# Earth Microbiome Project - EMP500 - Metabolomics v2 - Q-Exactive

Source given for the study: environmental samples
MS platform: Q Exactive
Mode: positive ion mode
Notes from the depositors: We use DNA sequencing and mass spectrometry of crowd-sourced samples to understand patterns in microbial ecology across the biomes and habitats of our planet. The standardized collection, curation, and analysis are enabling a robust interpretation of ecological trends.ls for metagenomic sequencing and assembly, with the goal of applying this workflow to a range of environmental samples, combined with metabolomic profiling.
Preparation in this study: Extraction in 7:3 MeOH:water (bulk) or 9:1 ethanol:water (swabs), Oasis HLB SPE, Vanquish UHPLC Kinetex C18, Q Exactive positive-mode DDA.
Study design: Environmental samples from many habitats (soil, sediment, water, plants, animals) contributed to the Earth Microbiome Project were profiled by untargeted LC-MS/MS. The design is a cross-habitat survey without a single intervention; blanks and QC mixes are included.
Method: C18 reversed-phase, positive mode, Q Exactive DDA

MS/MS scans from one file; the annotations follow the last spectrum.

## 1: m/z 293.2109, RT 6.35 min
125.060 : 100 = C7H9O2+, 293.210 : 62 = C18H29O3+ (precursor), 143.070 : 41 = C7H11O3+, 153.055 : 41 = C8H9O3+, 111.044 : 27 = C6H7O2+, 275.201 : 26 = C18H27O2+, 97.065 : 18 = C6H9O+, 247.206 : 13 = C17H27O+, 135.080 : 12 = C9H11O+, 181.086 : 11 = C10H13O3+, 81.070 : 11 = C6H9+, 95.086 : 11 = C7H11+, 93.070 : 9 = C7H9+, 107.085 : 9 = C8H11+, 139.075 : 8 = C8H11O2+, 149.060 : 8 = C9H9O2+, 67.055 : 8 = C5H7+, 83.049 : 7 = C5H7O+
## 2: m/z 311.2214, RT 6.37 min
125.060 : 100 = C7H9O2+, 149.060 : 79 = C9H9O2+, 293.211 : 76 = C18H29O3+, 81.070 : 60 = C6H9+, 107.049 : 56 = C7H7O+, 95.086 : 51 = C7H11+, 153.054 : 44 = C8H9O3+, 275.201 : 44 = C18H27O2+, 111.044 : 31 = C6H7O2+, 69.070 : 31 = C5H9+, 143.070 : 29 = C7H11O3+, 283.169 : 29, 83.086 : 29 = C6H11+, 93.070 : 27 = C7H9+, 67.055 : 27 = C5H7+, 121.065 : 27 = C8H9O+, 167.070 : 24 = C9H11O3+, 121.101 : 24 = C9H13+
## 3: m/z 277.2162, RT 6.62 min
277.216 : 100 = C18H29O2+ (precursor), 93.070 : 63 = C7H9+, 197.012 : 52, 81.070 : 43 = C6H9+, 107.086 : 41 = C8H11+, 79.054 : 38 = C6H7+, 67.055 : 38 = C5H7+, 151.112 : 30 = C10H15O+, 95.049 : 30 = C6H7O+, 69.070 : 29 = C5H9+, 95.086 : 27 = C7H11+, 133.101 : 27 = C10H13+, 121.101 : 27 = C9H13+, 81.034 : 25 = C5H5O+, 147.117 : 25 = C11H15+, 105.070 : 24 = C8H9+, 135.117 : 22 = C10H15+, 109.101 : 22 = C8H13+

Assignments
1 (293.2109): The ion is C18H29O3+. (p = 1.00)
2 (311.2214): The ion is C18H31O4+. (p = 0.99).
Structure candidates for C18H30O4 [M+H]+, most likely first: Hygrophorone C12, CCCCCCCCCCCCC(=O)C1(O)C(=O)C=CC1O 6% | CCCCCCCCCCCC(=O)C1=C(O)CCC(O)C1=O (in silico) 6% | something else 88%
3 (277.2162): The ion is C18H29O2+. (p = 1.00)
